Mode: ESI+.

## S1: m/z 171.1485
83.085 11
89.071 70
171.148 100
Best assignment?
Ion C9H19N2O+, likely [M+H]+ of C9H18N2O; structure open. Eluted at 330 s.
Assigned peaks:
83.085 C6H11+ (C3H8N2O lost)
89.071 C3H9N2O+ (C6H10 lost)
171.148 C9H19N2O+ (precursor)
Chance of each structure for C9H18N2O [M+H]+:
0.08 2-amino-N-cyclohexylpropanamide, CC(N)C(=O)NC1CCCCC1
0.04 2-(methylamino)-N-(1-methylcyclopentyl)acetamide, CNCC(=O)NC1(C)CCCC1
0.04 1-Cyclohexyl-3-ethylurea, CCNC(=O)NC1CCCCC1
0.84 none of these

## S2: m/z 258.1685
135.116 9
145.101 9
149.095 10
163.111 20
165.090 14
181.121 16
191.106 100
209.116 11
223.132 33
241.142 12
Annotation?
Ion formula C13H24NO4+; adduct and structure open. Eluted at 478 s.
Assigned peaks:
135.116 C10H15+
145.101 C11H13+
149.095 C10H13O+
163.111 C11H15O+ (C2H9NO3 lost)
165.090 C10H13O2+ (C3H11NO2 lost)
181.121 C11H17O2+ (C2H7NO2 lost)
191.106 C12H15O2+ (CH9NO2 lost)
209.116 C12H17O3+ (CH7NO lost)
223.132 C13H19O3+ (H2O + NH3 lost)
241.142 C13H21O4+ (NH3 lost)

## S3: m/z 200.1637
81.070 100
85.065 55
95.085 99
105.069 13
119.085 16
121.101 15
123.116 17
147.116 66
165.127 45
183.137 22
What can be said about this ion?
Ion formula C11H22NO2+; adduct and structure open. Eluted at 377 s.
Assigned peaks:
81.070 C6H9+
85.065 C5H9O+
95.085 C7H11+
105.069 C8H9+ (C3H13NO2 lost)
119.085 C9H11+ (C2H11NO2 lost)
121.101 C9H13+ (C2H9NO2 lost)
123.116 C9H15+ (C2H7NO2 lost)
147.116 C11H15+ (2 H2O + NH3 lost)
165.127 C11H17O+ (H2O + NH3 lost)
183.137 C11H19O2+ (NH3 lost)

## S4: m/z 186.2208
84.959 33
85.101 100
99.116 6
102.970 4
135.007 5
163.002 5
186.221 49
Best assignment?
Ion formula C12H28N+; adduct and structure open. Eluted at 423 s.
Assigned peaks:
85.101 C6H13+
99.116 C7H15+ (C5H13N lost)
186.221 C12H28N+ (precursor)

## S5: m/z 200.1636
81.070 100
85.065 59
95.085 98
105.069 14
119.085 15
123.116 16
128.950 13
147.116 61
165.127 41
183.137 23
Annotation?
Ion formula C11H22NO2+; adduct and structure open. Eluted at 372 s.
Assigned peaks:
81.070 C6H9+
85.065 C5H9O+
95.085 C7H11+
105.069 C8H9+ (C3H13NO2 lost)
119.085 C9H11+ (C2H11NO2 lost)
123.116 C9H15+ (C2H7NO2 lost)
147.116 C11H15+ (2 H2O + NH3 lost)
165.127 C11H17O+ (H2O + NH3 lost)
183.137 C11H19O2+ (NH3 lost)

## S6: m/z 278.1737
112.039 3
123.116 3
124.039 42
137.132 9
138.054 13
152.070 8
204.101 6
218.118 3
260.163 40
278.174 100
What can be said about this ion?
Ion C16H24NO3+, likely [M+H]+ of C16H23NO3; structure open. Eluted at 340 s.
Assigned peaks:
112.039 C5H6NO2+
123.116 C9H15+
124.039 C6H6NO2+
137.132 C10H17+
138.054 C7H8NO2+
152.070 C8H10NO2+
204.101 C12H14NO2+ (C4H10O lost)
260.163 C16H22NO2+ (H2O lost)
278.174 C16H24NO3+ (precursor)

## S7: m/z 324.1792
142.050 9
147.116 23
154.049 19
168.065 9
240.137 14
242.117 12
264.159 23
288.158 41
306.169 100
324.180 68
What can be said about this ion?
Ion C17H26NO5+, likely [M+H]+ of C17H25NO5; structure open. Eluted at 315 s.
Assigned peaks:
142.050 C6H8NO3+
147.116 C11H15+
154.049 C7H8NO3+
168.065 C8H10NO3+
240.137 C16H18NO+ (CH8O4 lost)
242.117 C15H16NO2+ (C2H10O3 lost)
264.159 C15H22NO3+ (C2H4O2 lost)
288.158 C17H22NO3+ (2 H2O lost)
306.169 C17H24NO4+ (H2O lost)
324.180 C17H26NO5+ (precursor)

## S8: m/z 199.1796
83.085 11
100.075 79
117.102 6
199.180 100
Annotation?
Ion C11H23N2O+, likely [M+H]+ of C11H22N2O; structure open. Eluted at 445 s.
Assigned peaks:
83.085 C6H11+
100.075 C5H10NO+ (C6H13N lost)
117.102 C5H13N2O+ (C6H10 lost)
199.180 C11H23N2O+ (precursor)

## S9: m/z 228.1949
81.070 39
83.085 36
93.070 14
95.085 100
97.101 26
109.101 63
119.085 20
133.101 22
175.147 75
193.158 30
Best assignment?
Ion formula C13H26NO2+; adduct and structure open. Eluted at 478 s.
Assigned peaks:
81.070 C6H9+
83.085 C6H11+
93.070 C7H9+
95.085 C7H11+
97.101 C7H13+
109.101 C8H13+
119.085 C9H11+
133.101 C10H13+ (C3H13NO2 lost)
175.147 C13H19+ (2 H2O + NH3 lost)
193.158 C13H21O+ (H2O + NH3 lost)

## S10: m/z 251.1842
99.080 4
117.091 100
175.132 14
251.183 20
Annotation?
Ion C12H27O5+, likely [M+H]+ of C12H26O5; structure open. Likely class: Organooxygen compounds. Eluted at 276 s.
Assigned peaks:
99.080 C6H11O+
117.091 C6H13O2+
175.132 C9H19O3+ (C3H8O2 lost)
251.183 C12H27O5+ (precursor)
Chance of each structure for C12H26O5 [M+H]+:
0.29 CC(O)COCC(C)OC(C)COCC(C)O
0.18 Tetrapropylene glycol, CC(O)COC(C)COC(C)COC(C)CO
0.17 CC(O)COC(C)COCC(C)OCC(C)O
0.09 1-[2-[2-(2-hydroxypropoxy)propoxy]propoxy]propan-2-ol, CC(O)COCC(C)OCC(C)OCC(C)O
0.09 3-[3-[3-(3-hydroxypropoxy)propoxy]propoxy]propan-1-ol, OCCCOCCCOCCCOCCCO
0.18 none of these

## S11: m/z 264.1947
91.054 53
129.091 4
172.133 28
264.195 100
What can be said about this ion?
Ion C16H26NO2+, likely [M]+ of C16H26NO2; structure open. Eluted at 289 s.
Assigned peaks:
91.054 C7H7+
129.091 C7H13O2+
172.133 C9H18NO2+ (C7H8 lost)
264.195 C16H26NO2+ (precursor)
Chance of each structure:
0.21 COC(=O)CCCCC[N+](C)(C)Cc1ccccc1 as [M]+ (in silico)
0.09 methyl 6-[benzyl(ethyl)amino]hexanoate, CCN(CCCCCC(=O)OC)Cc1ccccc1 as [M+H]+
0.70 none of these

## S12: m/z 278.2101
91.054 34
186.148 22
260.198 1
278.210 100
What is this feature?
Ion C17H28NO2+, likely [M+H]+ of C17H27NO2; structure open. Likely class: Benzene and substituted derivatives. Eluted at 269 s.
Assigned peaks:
91.054 C7H7+
186.148 C10H20NO2+ (C7H8 lost)
278.210 C17H28NO2+ (precursor)
Chance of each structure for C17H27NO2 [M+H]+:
0.28 1-(3,5-dimethylpiperidin-1-yl)-3-phenylmethoxypropan-2-ol, CC1CC(C)CN(CC(O)COCc2ccccc2)C1
0.72 none of these

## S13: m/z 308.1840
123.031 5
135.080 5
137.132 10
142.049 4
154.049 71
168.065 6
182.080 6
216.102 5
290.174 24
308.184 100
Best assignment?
Ion formula C17H26NO4+; adduct and structure open. Eluted at 398 s.
Assigned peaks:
135.080 C9H11O+
137.132 C10H17+
142.049 C6H8NO3+
154.049 C7H8NO3+
168.065 C8H10NO3+
182.080 C9H12NO3+
290.174 C17H24NO3+ (H2O lost)
308.184 C17H26NO4+ (precursor)

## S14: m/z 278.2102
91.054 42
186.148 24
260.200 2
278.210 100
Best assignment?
Ion C17H28NO2+, likely [M]+ of C17H28NO2; structure open. Eluted at 296 s.
Assigned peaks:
91.054 C7H7+
186.148 C10H20NO2+ (C7H8 lost)
260.200 C17H26NO+ (H2O lost)
278.210 C17H28NO2+ (precursor)
Chance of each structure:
0.18 C[N+](C)(CCCCCCCC(=O)O)Cc1ccccc1 as [M]+ (in silico)
0.04 10-(benzylamino)decanoic acid, O=C(O)CCCCCCCCCNCc1ccccc1 as [M+H]+
0.78 none of these

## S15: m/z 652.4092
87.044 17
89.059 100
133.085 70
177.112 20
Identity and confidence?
Level 3: C28H58O15 | [M+NH4]+ | HO-PEG14-OH or isomer | OCCOCCOCCOCCOCCOCCOCCOCCOCCOCCOCCOCCOCCOCCO. Eluted at 276 s.
Assigned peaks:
87.044 C4H7O2+
89.059 C4H9O2+
133.085 C6H13O3+
177.112 C8H17O4+

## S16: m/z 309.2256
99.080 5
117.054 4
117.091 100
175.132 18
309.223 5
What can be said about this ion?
Ion C15H33O6+, likely [M+H]+ of C15H32O6; structure open. Likely class: Organooxygen compounds. Eluted at 319 s.
Assigned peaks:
99.080 C6H11O+
117.054 C5H9O3+
117.091 C6H13O2+
175.132 C9H19O3+
309.223 C15H33O6+ (precursor)
Chance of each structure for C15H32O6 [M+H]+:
0.20 PPG (5), CC(O)COC(C)COC(C)COC(C)COC(C)CO
0.10 OCCCOCCCOCCCOCCCOCCCO
0.08 CC(O)COCC(C)OC(C)COCC(C)OC(C)CO
0.05 CC(O)COC(C)COCC(C)OCC(C)OCC(C)O
0.03 CC(O)COCC(C)OCC(C)OCC(C)OCC(C)O (in silico)
0.54 none of these

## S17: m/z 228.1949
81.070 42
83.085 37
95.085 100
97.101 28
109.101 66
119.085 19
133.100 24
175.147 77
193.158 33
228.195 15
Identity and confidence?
Ion formula C13H26NO2+; adduct and structure open. Likely class: Fatty Acyls. Eluted at 488 s.
Assigned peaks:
81.070 C6H9+
83.085 C6H11+
95.085 C7H11+
97.101 C7H13+
109.101 C8H13+
119.085 C9H11+
133.100 C10H13+ (C3H13NO2 lost)
175.147 C13H19+ (2 H2O + NH3 lost)
193.158 C13H21O+ (H2O + NH3 lost)
228.195 C13H26NO2+ (precursor)

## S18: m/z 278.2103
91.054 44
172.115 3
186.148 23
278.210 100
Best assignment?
Ion C17H28NO2+, likely [M]+ of C17H28NO2; structure open. Eluted at 290 s.
Assigned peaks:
91.054 C7H7+
186.148 C10H20NO2+ (C7H8 lost)
278.210 C17H28NO2+ (precursor)
Chance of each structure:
0.18 C[N+](C)(CCCCCCCC(=O)O)Cc1ccccc1 as [M]+ (in silico)
0.04 10-(benzylamino)decanoic acid, O=C(O)CCCCCCCCCNCc1ccccc1 as [M+H]+
0.78 none of these

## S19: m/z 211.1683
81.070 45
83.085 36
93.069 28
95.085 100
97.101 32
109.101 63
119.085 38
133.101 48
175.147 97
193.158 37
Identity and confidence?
Level 3: related to the [M+H-H2O]+ ion of 3-hydroxylauric acid, CCCCCCCCCC(O)CC(=O)O, with +C (+12.0000 Da). 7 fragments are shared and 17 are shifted. That gives C13H23O2+. The scaffold is a hypothesis. Eluted at 482 s.
Assigned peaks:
81.070 C6H9+
83.085 C6H11+
93.069 C7H9+
95.085 C7H11+
97.101 C7H13+
109.101 C8H13+
133.101 C10H13+ (C3H10O2 lost)
175.147 C13H19+ (2 H2O lost)
193.158 C13H21O+ (H2O lost)

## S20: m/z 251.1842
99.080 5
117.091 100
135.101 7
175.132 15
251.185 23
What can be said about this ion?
Ion formula C12H27O5+; adduct and structure open. Likely class: Organooxygen compounds. Eluted at 270 s.
Assigned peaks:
99.080 C6H11O+
117.091 C6H13O2+
135.101 C6H15O3+
175.132 C9H19O3+ (C3H8O2 lost)
251.185 C12H27O5+ (precursor)

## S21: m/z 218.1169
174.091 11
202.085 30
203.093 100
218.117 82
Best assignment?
Ion formula C13H16NO2+; adduct and structure open. Eluted at 268 s.
Assigned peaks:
174.091 C11H12NO+ (C2H4O lost)
202.085 C12H12NO2+ (CH4 lost)
203.093 C12H13NO2+•
218.117 C13H16NO2+ (precursor)
Chance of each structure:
0.09 6,7-dimethoxy-1,2-dimethylisoquinolin-2-ium, COc1cc2cc[n+](C)c(C)c2cc1OC as [M]+
0.07 6,7-dimethoxy-1,3-dimethylisoquinoline, COc1cc2cc(C)nc(C)c2cc1OC as [M+H]+
0.84 none of these

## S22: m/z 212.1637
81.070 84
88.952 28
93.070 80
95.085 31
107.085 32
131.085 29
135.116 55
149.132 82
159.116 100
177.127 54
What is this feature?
Ion formula C12H22NO2+; adduct and structure open. Eluted at 404 s.
Assigned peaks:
81.070 C6H9+
93.070 C7H9+
95.085 C7H11+
107.085 C8H11+
131.085 C10H11+ (C2H11NO2 lost)
135.116 C10H15+ (C2H7NO2 lost)
149.132 C11H17+ (CH5NO2 lost)
159.116 C12H15+ (2 H2O + NH3 lost)
177.127 C12H17O+ (H2O + NH3 lost)

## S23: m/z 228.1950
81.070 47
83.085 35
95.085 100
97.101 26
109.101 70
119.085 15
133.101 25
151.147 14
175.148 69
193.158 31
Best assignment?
Ion formula C13H26NO2+; adduct and structure open. Eluted at 472 s.
Assigned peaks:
81.070 C6H9+
83.085 C6H11+
95.085 C7H11+
97.101 C7H13+
109.101 C8H13+
119.085 C9H11+
133.101 C10H13+ (C3H13NO2 lost)
151.147 C11H19+ (C2H7NO2 lost)
175.148 C13H19+ (2 H2O + NH3 lost)
193.158 C13H21O+ (H2O + NH3 lost)

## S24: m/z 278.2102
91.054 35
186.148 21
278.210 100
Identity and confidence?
Ion C17H28NO2+, likely [M]+ of C17H28NO2; structure open. Eluted at 301 s.
Assigned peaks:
91.054 C7H7+
186.148 C10H20NO2+ (C7H8 lost)
278.210 C17H28NO2+ (precursor)
Chance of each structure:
0.18 C[N+](C)(CCCCCCCC(=O)O)Cc1ccccc1 as [M]+ (in silico)
0.04 10-(benzylamino)decanoic acid, O=C(O)CCCCCCCCCNCc1ccccc1 as [M+H]+
0.78 none of these

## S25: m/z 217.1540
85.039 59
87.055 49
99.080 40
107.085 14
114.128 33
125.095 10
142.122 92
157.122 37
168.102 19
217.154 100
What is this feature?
Tentative composition C10H21N2O3+. Eluted at 280 s.
Assigned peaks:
85.039 C3H5N2O+
87.055 C3H7N2O+
99.080 C6H11O+
107.085 C8H11+
114.128 C7H16N+
125.095 C8H13O+ (C2H8N2O2 lost)
142.122 C8H16NO+ (C2H5NO2 lost)
157.122 C9H17O2+ (CH4N2O lost)
168.102 C9H14NO2+ (CH7NO lost)
217.154 C10H21N2O3+ (precursor)

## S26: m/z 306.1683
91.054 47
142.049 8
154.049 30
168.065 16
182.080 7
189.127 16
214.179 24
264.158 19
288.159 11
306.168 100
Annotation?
Tentative composition C17H24NO4+. Eluted at 378 s.
Assigned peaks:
91.054 C7H7+
142.049 C6H8NO3+
154.049 C7H8NO3+
168.065 C8H10NO3+
182.080 C9H12NO3+
189.127 C13H17O+
264.158 C15H22NO3+ (C2H2O lost)
288.159 C17H22NO3+ (H2O lost)
306.168 C17H24NO4+ (precursor)

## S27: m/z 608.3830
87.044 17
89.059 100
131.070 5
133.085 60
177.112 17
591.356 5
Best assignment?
C26H54O14, [M+NH4]+: HO-PEG13-OH or an isomer (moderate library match). OCCOCCOCCOCCOCCOCCOCCOCCOCCOCCOCCOCCOCCO. Eluted at 272 s.
Assigned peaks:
87.044 C4H7O2+
89.059 C4H9O2+
133.085 C6H13O3+
177.112 C8H17O4+

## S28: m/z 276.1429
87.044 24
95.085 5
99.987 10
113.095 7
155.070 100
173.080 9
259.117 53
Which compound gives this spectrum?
Ion formula C12H22NO6+; adduct and structure open. Eluted at 411 s.
Assigned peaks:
87.044 C4H7O2+
95.085 C7H11+
113.095 C7H13O+
155.070 C8H11O3+
173.080 C8H13O4+
259.117 C12H19O6+ (NH3 lost)

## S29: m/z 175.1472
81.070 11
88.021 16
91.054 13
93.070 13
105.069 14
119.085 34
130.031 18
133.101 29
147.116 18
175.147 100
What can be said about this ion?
Ion formula C13H19+; adduct and structure open. Eluted at 481 s.
Assigned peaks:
81.070 C6H9+ (C7H10 lost)
91.054 C7H7+ (C6H12 lost)
93.070 C7H9+ (C6H10 lost)
105.069 C8H9+ (C5H10 lost)
119.085 C9H11+ (C4H8 lost)
133.101 C10H13+ (C3H6 lost)
147.116 C11H15+ (C2H4 lost)
175.147 C13H19+ (precursor)
Chance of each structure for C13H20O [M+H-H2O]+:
0.12 2,5,5-trimethyl-1,3,6,7-tetrahydronaphthalen-2-ol, CC1(O)CC=C2C(=CCCC2(C)C)C1
0.03 CC1=CC2=CC(O)CC(C)(C)C2CC1 (in silico)
0.85 none of these

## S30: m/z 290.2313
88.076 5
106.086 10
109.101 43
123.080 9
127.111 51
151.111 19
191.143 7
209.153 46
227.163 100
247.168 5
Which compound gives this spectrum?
Tentative composition C15H32NO4+. Eluted at 282 s.
Assigned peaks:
109.101 C8H13+
123.080 C8H11O+
127.111 C8H15O+
151.111 C10H15O+
191.143 C13H19O+ (C2H13NO3 lost)
209.153 C13H21O2+ (C2H11NO2 lost)
227.163 C13H23O3+ (C2H9NO lost)

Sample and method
Source given for the study: environmental samples
Mass spectrometer: Q Exactive
Preparation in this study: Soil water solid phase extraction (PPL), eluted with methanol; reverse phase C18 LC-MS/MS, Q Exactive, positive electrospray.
Run details: method: C18 reverse phase, positive mode, Q Exactive; setting: Amazon rain-forest soil; extract: solid phase extraction (PPL), methanol; material: soil dissolved organic matter
Project: Soil DOM
Repository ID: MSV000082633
